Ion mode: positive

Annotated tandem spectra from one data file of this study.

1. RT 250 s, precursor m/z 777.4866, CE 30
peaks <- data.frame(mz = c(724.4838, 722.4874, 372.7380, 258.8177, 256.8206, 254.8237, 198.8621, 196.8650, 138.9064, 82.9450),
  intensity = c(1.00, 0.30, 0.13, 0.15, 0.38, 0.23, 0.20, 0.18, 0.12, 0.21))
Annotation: No annotation.

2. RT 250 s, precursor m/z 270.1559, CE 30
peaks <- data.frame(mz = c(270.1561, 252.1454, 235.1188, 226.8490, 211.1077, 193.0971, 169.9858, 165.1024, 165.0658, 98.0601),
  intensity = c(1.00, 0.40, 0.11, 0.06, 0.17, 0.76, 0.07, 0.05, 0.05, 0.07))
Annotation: The ion is C11H20N5O3+. Confidence 0.99.
Assigned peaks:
98.0601 = C5H8NO+
165.0658 = C8H9N2O2+
165.1024 = C9H13N2O+
193.0971 = C10H13N2O2+
211.1077 = C10H15N2O3+
235.1188 = C11H15N4O2+
252.1454 = C11H18N5O2+
270.1561 = precursor

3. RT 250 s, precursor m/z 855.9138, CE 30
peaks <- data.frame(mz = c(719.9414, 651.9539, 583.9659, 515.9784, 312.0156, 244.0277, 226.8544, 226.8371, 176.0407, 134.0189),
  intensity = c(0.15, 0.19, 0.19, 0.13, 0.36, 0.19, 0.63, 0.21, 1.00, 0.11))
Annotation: Unassigned.

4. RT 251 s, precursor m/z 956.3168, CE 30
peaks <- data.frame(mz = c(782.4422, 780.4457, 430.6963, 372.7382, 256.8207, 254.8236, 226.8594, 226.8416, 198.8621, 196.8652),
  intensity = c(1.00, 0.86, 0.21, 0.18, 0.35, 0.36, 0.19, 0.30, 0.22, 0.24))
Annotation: Unknown.

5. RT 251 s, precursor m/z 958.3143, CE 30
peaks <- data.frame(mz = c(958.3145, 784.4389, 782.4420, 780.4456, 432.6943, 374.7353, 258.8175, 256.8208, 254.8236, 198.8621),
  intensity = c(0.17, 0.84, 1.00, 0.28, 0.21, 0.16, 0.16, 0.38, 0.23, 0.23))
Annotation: Not annotated.

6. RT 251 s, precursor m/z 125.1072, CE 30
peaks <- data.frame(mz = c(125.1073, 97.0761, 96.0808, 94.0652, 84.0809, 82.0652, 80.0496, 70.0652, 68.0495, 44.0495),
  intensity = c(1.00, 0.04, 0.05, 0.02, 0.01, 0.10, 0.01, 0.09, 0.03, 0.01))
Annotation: The ion is C7H13N2+. Likely class: Azepanes. Confidence 1.00.
Assigned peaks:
44.0495 = C2H6N+
68.0495 = C4H6N+
70.0652 = C4H8N+
80.0496 = C5H6N+
82.0652 = C5H8N+
84.0809 = C5H10N+
94.0652 = C6H8N+
96.0808 = C6H10N+
97.0761 = C5H9N2+
125.1073 = precursor

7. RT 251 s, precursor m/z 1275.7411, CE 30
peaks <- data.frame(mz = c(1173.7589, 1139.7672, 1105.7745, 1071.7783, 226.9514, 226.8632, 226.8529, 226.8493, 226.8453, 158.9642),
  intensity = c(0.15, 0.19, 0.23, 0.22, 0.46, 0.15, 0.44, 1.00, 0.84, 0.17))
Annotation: Unknown.

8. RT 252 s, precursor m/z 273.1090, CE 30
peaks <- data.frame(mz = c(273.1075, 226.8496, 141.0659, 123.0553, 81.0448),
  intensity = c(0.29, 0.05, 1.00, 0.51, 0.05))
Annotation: C11H17N2O6+; most likely C11H16N2O6 as [M+H]+. No structure assigned. Confidence 0.98.
Assigned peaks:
81.0448 = C4H5N2+
123.0553 = C6H7N2O+
141.0659 = C6H9N2O2+
273.1075 = precursor
Possible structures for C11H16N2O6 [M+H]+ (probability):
O=C(O)CCc1cn(C2OC(CO)C(O)C2O)cn1 (in silico), p=18%
other, p=82%

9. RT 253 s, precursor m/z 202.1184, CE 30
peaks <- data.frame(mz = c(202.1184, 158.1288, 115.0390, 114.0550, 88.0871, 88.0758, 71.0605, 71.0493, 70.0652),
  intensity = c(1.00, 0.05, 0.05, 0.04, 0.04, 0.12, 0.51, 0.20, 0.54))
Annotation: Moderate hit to 2-Oxo-5-(3,3-dimethylguanidine-1-yl)pentanoic acid, CN(C)C(=N)NCCCC(=O)C(=O)O; C8H15N3O3 as [M+H]+. The formula is firmer than the structure.
Assigned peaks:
70.0652 = C4H8N+
71.0605 = C3H7N2+
88.0871 = C3H10N3+
114.0550 = C5H8NO2+
115.0390 = C5H7O3+
158.1288 = C7H16N3O+
202.1184 = precursor

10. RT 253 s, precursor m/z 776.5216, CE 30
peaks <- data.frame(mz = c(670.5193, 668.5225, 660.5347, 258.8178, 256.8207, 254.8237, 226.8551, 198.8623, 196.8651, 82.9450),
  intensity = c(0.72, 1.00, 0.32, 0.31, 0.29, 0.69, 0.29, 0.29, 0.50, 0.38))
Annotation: Unknown.

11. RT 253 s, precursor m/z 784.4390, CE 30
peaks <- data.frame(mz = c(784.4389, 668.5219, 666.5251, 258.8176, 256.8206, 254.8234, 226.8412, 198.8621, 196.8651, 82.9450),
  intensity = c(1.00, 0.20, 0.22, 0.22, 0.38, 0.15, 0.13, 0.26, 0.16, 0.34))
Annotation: No annotation.

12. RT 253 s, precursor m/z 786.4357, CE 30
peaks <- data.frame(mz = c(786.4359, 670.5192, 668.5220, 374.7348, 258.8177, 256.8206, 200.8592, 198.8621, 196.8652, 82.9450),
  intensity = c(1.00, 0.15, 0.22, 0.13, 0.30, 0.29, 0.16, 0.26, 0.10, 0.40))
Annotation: No confident match or formula.

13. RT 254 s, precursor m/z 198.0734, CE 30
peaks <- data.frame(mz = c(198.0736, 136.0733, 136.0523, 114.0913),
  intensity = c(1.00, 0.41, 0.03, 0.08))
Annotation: C7H13NNaO4+; most likely C7H13NO4 as [M+Na]+. No structure assigned. Likely class: Carboxylic acids and derivatives. Confidence 0.93.
Assigned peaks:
114.0913 = C6H12NO+
136.0733 = C6H11NNaO+
198.0736 = precursor

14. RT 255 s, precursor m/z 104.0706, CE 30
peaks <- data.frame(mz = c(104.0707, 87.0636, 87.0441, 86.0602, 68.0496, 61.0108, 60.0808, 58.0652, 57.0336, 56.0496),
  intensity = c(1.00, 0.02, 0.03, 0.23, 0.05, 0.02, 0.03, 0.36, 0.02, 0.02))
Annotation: C4H10NO2+; most likely C4H9NO2 as [M+H]+. No structure assigned. Confidence 0.89.
Assigned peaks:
56.0496 = C3H6N+
57.0336 = C3H5O+
58.0652 = C3H8N+
60.0808 = C3H10N+
68.0496 = C4H6N+
86.0602 = C4H8NO+
87.0441 = C4H7O2+
104.0707 = precursor

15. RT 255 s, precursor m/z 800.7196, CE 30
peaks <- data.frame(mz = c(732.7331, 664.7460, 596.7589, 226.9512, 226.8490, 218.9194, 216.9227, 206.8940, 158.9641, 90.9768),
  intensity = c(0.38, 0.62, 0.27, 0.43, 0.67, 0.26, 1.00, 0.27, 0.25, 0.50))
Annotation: Unknown.

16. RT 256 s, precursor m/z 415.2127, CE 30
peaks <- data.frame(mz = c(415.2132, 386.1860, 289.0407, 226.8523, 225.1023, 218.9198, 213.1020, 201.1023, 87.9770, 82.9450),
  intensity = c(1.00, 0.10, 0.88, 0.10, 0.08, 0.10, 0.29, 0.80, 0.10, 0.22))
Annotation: Not annotated.

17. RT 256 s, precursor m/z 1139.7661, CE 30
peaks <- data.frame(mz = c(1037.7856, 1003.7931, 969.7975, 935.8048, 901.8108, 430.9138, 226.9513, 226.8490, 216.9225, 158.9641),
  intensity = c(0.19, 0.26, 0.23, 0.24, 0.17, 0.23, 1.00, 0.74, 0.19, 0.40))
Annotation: No annotation.

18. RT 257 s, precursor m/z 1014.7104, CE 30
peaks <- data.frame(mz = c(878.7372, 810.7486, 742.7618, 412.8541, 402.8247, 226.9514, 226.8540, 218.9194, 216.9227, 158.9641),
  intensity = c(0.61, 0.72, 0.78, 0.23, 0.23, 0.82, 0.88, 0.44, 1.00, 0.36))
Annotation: No annotation.

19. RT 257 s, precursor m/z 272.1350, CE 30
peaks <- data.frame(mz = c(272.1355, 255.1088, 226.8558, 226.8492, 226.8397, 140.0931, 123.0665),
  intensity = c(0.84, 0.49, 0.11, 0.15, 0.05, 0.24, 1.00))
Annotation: C10H18N5O4+; most likely C10H17N5O4 as [M+H]+. No structure assigned. Likely class: Purine nucleosides. Confidence 0.98.
Assigned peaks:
123.0665 = C5H7N4+
140.0931 = C5H10N5+
255.1088 = C10H15N4O4+
272.1355 = precursor

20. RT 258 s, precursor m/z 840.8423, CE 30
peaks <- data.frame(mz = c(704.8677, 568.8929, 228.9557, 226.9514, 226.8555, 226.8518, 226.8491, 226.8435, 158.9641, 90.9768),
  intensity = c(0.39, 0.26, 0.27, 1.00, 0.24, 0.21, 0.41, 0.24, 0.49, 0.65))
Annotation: Unassigned.
